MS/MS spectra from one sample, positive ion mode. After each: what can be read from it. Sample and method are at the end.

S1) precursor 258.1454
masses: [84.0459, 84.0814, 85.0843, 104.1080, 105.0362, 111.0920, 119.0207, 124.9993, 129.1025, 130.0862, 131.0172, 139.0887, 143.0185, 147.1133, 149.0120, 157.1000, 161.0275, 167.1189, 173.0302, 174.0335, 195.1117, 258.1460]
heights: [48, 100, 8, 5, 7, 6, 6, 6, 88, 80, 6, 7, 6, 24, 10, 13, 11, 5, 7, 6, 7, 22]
annotation: ["C4H6NO+ loss of C7H14N2O3", "C5H10N+ loss of C6H10N2O4", null, "C5H14NO+ loss of C6H6N2O3", null, "C6H11N2+ loss of C5H9NO4", null, "C4HN2O3+ loss of C7H19NO", "C6H13N2O+ loss of C5H7NO3", "C6H12NO2+ loss of C5H8N2O2", null, null, null, "C6H15N2O2+ loss of C5H5NO2", null, null, null, "C9H15N2O+ loss of C2H5NO3", null, null, "C10H15N2O2+ loss of CH5NO2", "precursor"]
Result: Ion formula C11H20N3O4+; adduct and structure open. Class: Carboxylic acids and derivatives. Confidence 1.00. It comes off at 17 s.

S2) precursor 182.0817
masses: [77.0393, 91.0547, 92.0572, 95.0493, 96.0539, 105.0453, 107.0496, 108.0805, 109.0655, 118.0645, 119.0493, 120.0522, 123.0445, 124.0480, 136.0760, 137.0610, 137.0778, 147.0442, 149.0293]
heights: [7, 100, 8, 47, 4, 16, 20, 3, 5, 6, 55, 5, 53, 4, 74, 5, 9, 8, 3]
annotation: ["C6H5+ phenyl", "C7H7+ benzyl/tropylium", null, "C6H7O+ loss of C3H5NO2", null, null, "C7H7O+ hydroxybenzyl", null, "C7H9O+ loss of C2H3NO2", "C8H8N+ loss of CH2O2 + H2O", "C8H7O+ loss of CH5NO2", null, "C7H7O2+ loss of C2H5NO", null, "C8H10NO+ tyrosine immonium", "C8H9O2+ loss of CH3NO", null, "C9H7O2+ loss of H2O + NH3", null]
Result: C9H11NO3, seen as [M+H]+. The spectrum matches Tyrosine, NC(Cc1ccc(O)cc1)C(=O)O (MSI level 2). Compound class: Organic acids and derivatives > Carboxylic acids and derivatives. It comes off at 22 s.

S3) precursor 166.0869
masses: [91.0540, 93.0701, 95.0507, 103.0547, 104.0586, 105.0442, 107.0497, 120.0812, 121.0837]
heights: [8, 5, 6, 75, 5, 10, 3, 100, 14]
annotation: ["C7H7+ benzyl/tropylium", "C7H9+ loss of C2H3NO2", "C6H7O+ loss of C3H5NO", "C8H7+ loss of CH5NO2", null, null, null, "C8H10N+ phenylalanine immonium", null]
Result: [M+H]+, C9H11NO2, NC(Cc1ccccc1)C(=O)O, Phenylalanine [level 2]. Belongs to Organic acids and derivatives / Carboxylic acids and derivatives. It comes off at 28 s.

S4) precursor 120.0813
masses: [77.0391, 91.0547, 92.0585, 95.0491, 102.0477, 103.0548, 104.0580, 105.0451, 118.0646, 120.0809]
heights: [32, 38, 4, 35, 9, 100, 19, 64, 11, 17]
annotation: ["C6H5+ loss of C2H5N", "C7H7+ loss of CH3N", null, null, null, "C8H7+ loss of NH3", null, null, null, "precursor"]
Result: Ion formula C8H10N+; adduct and structure open. May be an in-source fragment. Confidence 1.00. It comes off at 30 s.

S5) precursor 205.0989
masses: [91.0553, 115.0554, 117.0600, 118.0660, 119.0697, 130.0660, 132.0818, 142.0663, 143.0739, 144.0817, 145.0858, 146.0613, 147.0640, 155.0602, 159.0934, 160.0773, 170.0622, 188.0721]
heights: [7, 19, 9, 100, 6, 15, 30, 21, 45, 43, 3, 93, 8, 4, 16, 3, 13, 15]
annotation: ["C7H7+ loss of C4H6N2O2", "C9H7+ loss of C2H6N2O2", null, "C8H8N+ loss of C3H5NO2", null, "C9H8N+ indolylmethyl (quinolinium)", "C9H10N+ loss of C2H3NO2", "C10H8N+ loss of CH5NO2", null, "C10H10N+ loss of CH3NO2", null, "C9H8NO+ loss of C2H5NO", null, null, null, null, null, "C11H10NO2+ loss of NH3"]
Result: Putatively Tryptophan (C11H12N2O2, [M+H]+): NC(Cc1c[nH]c2ccccc12)C(=O)O. Class: Indoles and derivatives. It comes off at 53 s.

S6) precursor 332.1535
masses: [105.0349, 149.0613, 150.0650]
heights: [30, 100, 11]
annotation: ["C7H5O+ benzoyl", "C9H9O2+ loss of C9H13NO3", null]
Result: Diethylene glycol dibenzoate, O=C(OCCOCCOC(=O)c1ccccc1)c1ccccc1; C18H18O5, [M+NH4]+. No standard was run. Class: Benzene and substituted derivatives. Confidence 0.97. It comes off at 65 s.
Chance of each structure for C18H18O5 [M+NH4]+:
- Diethylene glycol dibenzoate, O=C(OCCOCCOC(=O)c1ccccc1)c1ccccc1, p=0.97
- not listed, p=0.03

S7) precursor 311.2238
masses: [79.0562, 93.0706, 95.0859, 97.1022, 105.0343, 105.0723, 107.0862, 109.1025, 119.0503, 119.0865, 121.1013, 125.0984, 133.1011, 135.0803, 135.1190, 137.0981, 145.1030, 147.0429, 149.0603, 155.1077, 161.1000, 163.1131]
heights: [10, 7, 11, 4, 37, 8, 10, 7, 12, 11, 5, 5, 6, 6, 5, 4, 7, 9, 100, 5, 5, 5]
annotation: [null, "C7H9+", "C7H11+", "C7H13+", "C7H5O+", null, "C8H11+", "C8H13+", "C8H7O+ loss of C10H24O3", "C9H11+ loss of C9H20O4", "C9H13+ loss of C9H18O4", null, "C10H13+ loss of C8H18O4", "C9H11O+ loss of C9H20O3", null, null, null, null, "C9H9O2+ loss of C9H22O2", "C9H15O2+ loss of C9H16O2", null, "C11H15O+ loss of C7H16O3"]
Result: Ion formula C18H31O4+; adduct and structure open. Confidence 0.99. It comes off at 329 s.

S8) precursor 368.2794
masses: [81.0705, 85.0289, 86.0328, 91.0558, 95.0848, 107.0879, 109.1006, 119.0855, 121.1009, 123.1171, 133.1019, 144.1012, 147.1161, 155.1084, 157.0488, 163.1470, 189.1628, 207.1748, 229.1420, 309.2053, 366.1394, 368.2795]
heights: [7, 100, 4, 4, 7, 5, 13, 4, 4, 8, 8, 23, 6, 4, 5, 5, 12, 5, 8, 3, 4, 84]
annotation: ["C6H9+", "C4H5O2+", null, null, "C7H11+", null, "C8H13+", null, null, "C9H15+", "C10H13+", "C7H14NO2+", "C11H15+", null, "C7H9O4+", null, "C14H21+ loss of C7H17NO4", "C14H23O+ loss of C7H15NO3", "C12H21O4+ loss of C9H17N", null, null, "precursor"]
Result: Level 3: CAR 14:2 | C21H37NO4 | [M+H]+. It comes off at 338 s.

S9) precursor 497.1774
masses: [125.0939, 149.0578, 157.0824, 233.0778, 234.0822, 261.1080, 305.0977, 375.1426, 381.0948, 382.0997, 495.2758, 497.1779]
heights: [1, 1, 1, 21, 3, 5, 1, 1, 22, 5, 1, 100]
annotation: [null, "C7H10NaO2+", null, "C11H14NaO4+", null, "C13H18NaO4+", "C14H18NaO6+ loss of C11H12O3", null, "C19H18NaO7+ loss of C6H12O2", null, null, "precursor"]
Result: Ion C25H30NaO9+, likely [M+Na]+ of C25H30O9; structure open. Confidence 0.92. It comes off at 339 s.

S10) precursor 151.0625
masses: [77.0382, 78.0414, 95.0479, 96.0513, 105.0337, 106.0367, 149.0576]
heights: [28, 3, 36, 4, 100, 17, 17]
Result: Ion C6H7N4O+, likely [M+H]+ of C6H6N4O; structure open. Confidence 0.91. It comes off at 362 s.

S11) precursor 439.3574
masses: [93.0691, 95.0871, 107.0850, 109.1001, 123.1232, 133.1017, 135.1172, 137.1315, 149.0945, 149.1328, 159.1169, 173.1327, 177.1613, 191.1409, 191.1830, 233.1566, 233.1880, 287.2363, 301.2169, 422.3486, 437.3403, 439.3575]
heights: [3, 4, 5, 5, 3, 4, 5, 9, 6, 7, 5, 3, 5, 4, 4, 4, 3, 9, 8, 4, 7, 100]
annotation: ["C7H9+", "C7H11+", "C8H11+", "C8H13+", null, "C10H13+", "C10H15+", "C10H17+", null, "C11H17+", "C12H15+", "C13H17+", null, null, null, null, null, "C20H31O+ loss of C10H16O", "C20H29O2+ loss of C10H18", null, null, "precursor"]
Result: Ion formula C30H47O2+; adduct and structure open. Confidence 0.96. It comes off at 549 s.

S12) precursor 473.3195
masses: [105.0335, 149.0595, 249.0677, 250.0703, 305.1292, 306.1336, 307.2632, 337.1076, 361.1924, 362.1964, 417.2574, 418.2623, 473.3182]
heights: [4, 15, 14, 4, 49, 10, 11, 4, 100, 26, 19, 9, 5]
annotation: [null, null, "C13H14O3P+", null, "C17H22O3P+ loss of C12H24", null, null, null, "C21H30O3P+ loss of C8H16", null, "C25H38O3P+ loss of C4H8", null, "precursor"]
Result: Ion C29H46O3P+, likely [M+H]+ of C29H45O3P; structure open. Confidence 0.93. It comes off at 560 s.
Chance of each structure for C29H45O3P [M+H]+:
- CC(C)(C)c1ccc(OP(C)(=O)Oc2ccc(C(C)(C)C)cc2C(C)(C)C)c(C(C)(C)C)c1, p=0.25
- bis(2,4-ditert-butylphenyl) methyl phosphite, COP(Oc1ccc(C(C)(C)C)cc1C(C)(C)C)Oc1ccc(C(C)(C)C)cc1C(C)(C)C, p=0.14
- Cc1cc(C(C)(C)C)c(OP(O)Oc2ccc(C(C)(C)C)cc2C(C)(C)C)c(C(C)(C)C)c1, p=0.11
- not listed, p=0.50

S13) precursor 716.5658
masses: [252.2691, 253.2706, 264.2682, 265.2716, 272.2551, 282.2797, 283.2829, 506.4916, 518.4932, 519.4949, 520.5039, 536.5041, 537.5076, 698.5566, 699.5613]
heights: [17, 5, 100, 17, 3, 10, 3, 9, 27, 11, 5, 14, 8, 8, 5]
annotation: ["C17H34N+", null, "C18H34N+", null, null, "C18H36NO+", null, "C33H64NO2+", "C34H64NO2+ loss of C6H14O7", null, null, "C34H66NO3+ loss of C6H12O6", "C38H65O+ loss of C2H13NO8", "C40H76NO8+ loss of H2O", null]
Result: Ion C40H78NO9+, likely [M+H]+ of C40H77NO9; structure open. Confidence 1.00. It comes off at 588 s.

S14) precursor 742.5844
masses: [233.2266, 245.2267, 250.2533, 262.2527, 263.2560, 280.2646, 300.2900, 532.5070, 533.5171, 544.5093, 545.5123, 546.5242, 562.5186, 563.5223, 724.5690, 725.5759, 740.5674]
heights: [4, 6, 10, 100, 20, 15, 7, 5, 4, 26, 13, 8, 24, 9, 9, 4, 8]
annotation: [null, "C18H29+", "C17H32N+", "C18H32N+", null, "C18H34NO+", "C18H38NO2+", "C35H66NO2+", null, "C36H66NO2+ loss of C6H14O7", null, "C36H68NO2+ loss of C6H12O7", "C36H68NO3+ loss of C6H12O6", null, "C42H78NO8+ loss of H2O", null, null]
Result: Ion C42H80NO9+, likely [M+H]+ of C42H79NO9; structure open. Confidence 0.99. It comes off at 601 s.

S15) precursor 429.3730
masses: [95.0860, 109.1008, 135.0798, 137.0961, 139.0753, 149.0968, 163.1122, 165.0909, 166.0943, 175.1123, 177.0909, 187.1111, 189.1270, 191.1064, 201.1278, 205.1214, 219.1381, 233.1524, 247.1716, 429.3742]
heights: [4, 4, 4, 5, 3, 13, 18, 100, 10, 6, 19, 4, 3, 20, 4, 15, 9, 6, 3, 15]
annotation: [null, null, "C9H11O+", "C9H13O+", null, "C10H13O+", "C11H15O+", "C10H13O2+", null, "C12H15O+", "C11H13O2+", null, null, "C12H15O2+", "C14H17O+", "C13H17O2+", "C14H19O2+", "C15H21O2+ loss of C14H28", null, "precursor"]
Result: Ion formula C29H49O2+; adduct and structure open. Class: Prenol lipids. Confidence 0.99. It comes off at 604 s.
Chance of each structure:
- Cc1c(C)c2c(c(C)c1O)C=CC(C)(CCCC(C)CCCC(C)CCCC(C)C)O2 as [M+H]+, p=0.12
- Tocopherylquinone, CC1=C(C)C(=O)C(CCC(C)(O)CCCC(C)CCCC(C)CCCC(C)C)=C(C)C1=O as [M+H-H2O]+, p=0.09
- Cc1c(C)c2c(c(C)c1O)CCC(C)(CCCC(C)CCCC(C)CCCC(C)(C)O)O2 as [M+H-H2O]+, p=0.04
- 13-hydroxy-alpha-tocopherol, Cc1c(C)c2c(c(C)c1O)CCC(C)(CCCC(C)CCCC(C)CCCC(C)CO)O2 as [M+H-H2O]+, p=0.03
- not listed, p=0.72

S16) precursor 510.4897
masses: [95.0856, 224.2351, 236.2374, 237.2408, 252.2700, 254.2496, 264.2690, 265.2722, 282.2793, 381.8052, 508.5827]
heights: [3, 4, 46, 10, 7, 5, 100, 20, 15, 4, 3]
annotation: [null, null, "C16H30N+", null, "C17H34N+", "C16H32NO+", "C18H34N+", null, "C18H36NO+", null, null]
Result: ceramide; Cer 32:1;O2; C32H63NO3; [M+H]+. It comes off at 619 s.

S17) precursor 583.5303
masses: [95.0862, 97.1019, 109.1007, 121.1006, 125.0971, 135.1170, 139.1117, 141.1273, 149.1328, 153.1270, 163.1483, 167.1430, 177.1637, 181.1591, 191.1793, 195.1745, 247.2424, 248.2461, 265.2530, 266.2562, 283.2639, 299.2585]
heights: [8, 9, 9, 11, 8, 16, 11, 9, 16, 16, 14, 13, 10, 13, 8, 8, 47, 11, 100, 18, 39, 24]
annotation: ["C7H11+", "C7H13+", "C8H13+", "C9H13+", "C8H13O+", "C10H15+", "C9H15O+", "C9H17O+", "C11H17+", "C10H17O+", "C12H19+", "C11H19O+", "C13H21+", "C12H21O+", "C14H23+", "C13H23O+", "C18H31+", null, "C18H33O+", null, "C18H35O2+", "C18H35O3+"]
Result: Ion C36H71O5+, likely [M+H]+ of C36H70O5; structure open. Confidence 0.94. It comes off at 630 s.
Chance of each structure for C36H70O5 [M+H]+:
- 12-(12-hydroxyoctadecanoyloxy)octadecanoic acid, CCCCCCC(O)CCCCCCCCCCC(=O)OC(CCCCCC)CCCCCCCCCCC(=O)O, p=0.13
- 12-(7-hydroxyoctadecanoyloxy)octadecanoic acid, CCCCCCCCCCCC(O)CCCCCC(=O)OC(CCCCCC)CCCCCCCCCCC(=O)O, p=0.06
- not listed, p=0.81

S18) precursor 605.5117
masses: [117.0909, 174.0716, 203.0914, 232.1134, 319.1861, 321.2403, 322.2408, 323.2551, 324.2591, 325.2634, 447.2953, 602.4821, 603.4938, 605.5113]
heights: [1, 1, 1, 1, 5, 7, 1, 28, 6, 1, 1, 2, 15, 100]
annotation: [null, null, "C9H15O5+", null, null, null, null, "C18H36NaO3+", null, null, null, null, null, "precursor"]
Result: Ion C36H70NaO5+, likely [M+Na]+ of C36H70O5; structure open. This ion alone may not settle the call. Confidence 0.91. It comes off at 632 s.

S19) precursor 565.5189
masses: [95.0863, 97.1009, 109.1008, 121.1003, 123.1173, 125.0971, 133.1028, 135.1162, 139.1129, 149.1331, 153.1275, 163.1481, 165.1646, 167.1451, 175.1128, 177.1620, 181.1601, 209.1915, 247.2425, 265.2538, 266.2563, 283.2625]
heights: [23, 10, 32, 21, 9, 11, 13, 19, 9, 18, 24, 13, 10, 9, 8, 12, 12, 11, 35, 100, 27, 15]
annotation: ["C7H11+", "C7H13+", "C8H13+", "C9H13+", "C9H15+", "C8H13O+", null, "C10H15+", "C9H15O+", "C11H17+", "C10H17O+", "C12H19+", "C12H21+", null, "C12H15O+", null, "C12H21O+", "C14H25O+", "C18H31+", "C18H33O+", null, "C18H35O2+"]
Result: Ion formula probably C36H69O4+. This ion alone may not settle the call. Confidence 0.73. It comes off at 634 s.

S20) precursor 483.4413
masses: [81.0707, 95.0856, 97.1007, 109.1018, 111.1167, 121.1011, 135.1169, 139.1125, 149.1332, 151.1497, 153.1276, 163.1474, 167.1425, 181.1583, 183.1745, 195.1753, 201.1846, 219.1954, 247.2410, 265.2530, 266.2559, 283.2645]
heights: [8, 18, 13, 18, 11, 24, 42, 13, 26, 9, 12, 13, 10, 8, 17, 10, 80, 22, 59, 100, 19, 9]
annotation: [null, null, null, "C8H13+", "C8H15+", "C9H13+", "C10H15+", "C9H15O+", "C11H17+", "C11H19+", "C10H17O+", "C12H19+", "C11H19O+", "C12H21O+", null, "C13H23O+", "C12H25O2+", "C12H27O3+", "C18H31+", "C18H33O+", null, "C18H35O2+"]
Result: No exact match. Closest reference: a known compound, CCCCCCCCCCCCCCCCCCCC(OC(=O)CCCCCCCCCCC)C(=O)O ([M+H]+ 525.4877), shifted by -42.0470 (-C3H6). So [M+H]+ of C30H58O4. The formula is firmer than the structure. It comes off at 635 s.

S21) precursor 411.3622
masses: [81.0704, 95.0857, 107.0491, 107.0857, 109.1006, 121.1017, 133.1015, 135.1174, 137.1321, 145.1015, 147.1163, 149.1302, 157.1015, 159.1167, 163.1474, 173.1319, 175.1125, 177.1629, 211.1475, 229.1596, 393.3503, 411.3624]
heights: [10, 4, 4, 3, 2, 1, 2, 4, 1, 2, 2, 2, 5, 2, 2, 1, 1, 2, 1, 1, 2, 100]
annotation: ["C6H9+", "C7H11+", "C7H7O+", "C8H11+", "C8H13+", "C9H13+", "C10H13+", "C10H15+", "C10H17+", "C11H13+", "C11H15+", null, "C12H13+", "C12H15+", "C12H19+", "C13H17+", "C12H15O+", "C13H21+", "C16H19+", "C16H21O+ loss of C13H26", "C29H45+ loss of H2O", "precursor"]
Result: Ion formula C29H47O+; adduct and structure open. Class: Steroids and steroid derivatives. Confidence 0.99. It comes off at 641 s.

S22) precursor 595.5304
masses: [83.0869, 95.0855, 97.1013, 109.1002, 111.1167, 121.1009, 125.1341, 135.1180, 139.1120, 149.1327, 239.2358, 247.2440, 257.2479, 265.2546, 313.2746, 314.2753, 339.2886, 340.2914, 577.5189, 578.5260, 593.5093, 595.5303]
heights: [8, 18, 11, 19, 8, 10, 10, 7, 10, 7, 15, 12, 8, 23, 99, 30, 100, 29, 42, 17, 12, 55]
annotation: ["C6H11+", "C7H11+", "C7H13+", "C8H13+", "C8H15+", "C9H13+", null, "C10H15+", "C9H15O+", "C11H17+", "C16H31O+", "C18H31+", "C16H33O2+", "C18H33O+", "C19H37O3+", null, "C21H39O3+", null, "C37H69O4+ loss of H2O", null, null, "precursor"]
Result: Ion formula probably C37H71O5+. It comes off at 650 s.

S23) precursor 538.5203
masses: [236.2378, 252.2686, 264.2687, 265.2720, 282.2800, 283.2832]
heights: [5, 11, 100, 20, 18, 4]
annotation: ["C16H30N+", "C17H34N+", "C18H34N+", null, "C18H36NO+", null]
Result: Head-group and chain ions give ceramide: Cer 18:1;O2/16:0, C34H67NO3, [M+H]+. It comes off at 651 s.

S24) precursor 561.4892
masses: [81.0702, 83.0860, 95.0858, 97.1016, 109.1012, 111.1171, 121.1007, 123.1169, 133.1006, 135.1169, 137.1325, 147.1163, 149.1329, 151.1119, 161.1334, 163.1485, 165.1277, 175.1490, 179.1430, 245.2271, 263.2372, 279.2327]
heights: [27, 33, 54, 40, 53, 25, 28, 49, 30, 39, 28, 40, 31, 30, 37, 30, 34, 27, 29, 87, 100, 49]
annotation: ["C6H9+", "C6H11+", "C7H11+", "C7H13+", "C8H13+", "C8H15+", "C9H13+", "C9H15+", "C10H13+", "C10H15+", "C10H17+", "C11H15+", "C11H17+", "C10H15O+", "C12H17+", "C12H19+", "C11H17O+", "C13H19+", "C12H19O+", "C18H29+", "C18H31O+", "C18H31O2+"]
Result: Ion formula C36H65O4+; adduct and structure open. Class: Fatty Acyls. Confidence 1.00. It comes off at 651 s.

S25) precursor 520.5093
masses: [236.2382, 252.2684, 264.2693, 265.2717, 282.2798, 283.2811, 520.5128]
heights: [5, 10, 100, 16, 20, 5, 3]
annotation: ["C16H30N+", "C17H34N+", "C18H34N+", null, "C18H36NO+", null, "precursor"]
Result: Level 3: Cer 18:1;O2/16:0 | C34H67NO3 | [M+H-H2O]+. It comes off at 654 s.

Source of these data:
Species: Homo sapiens
Instrument: maXis
Preparation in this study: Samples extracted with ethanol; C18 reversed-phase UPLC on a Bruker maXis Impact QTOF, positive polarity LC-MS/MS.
Material: feces
Method: C18 RP-UPLC maXis Impact positive mode
Clinical group: healthy late preterm infant
Accession: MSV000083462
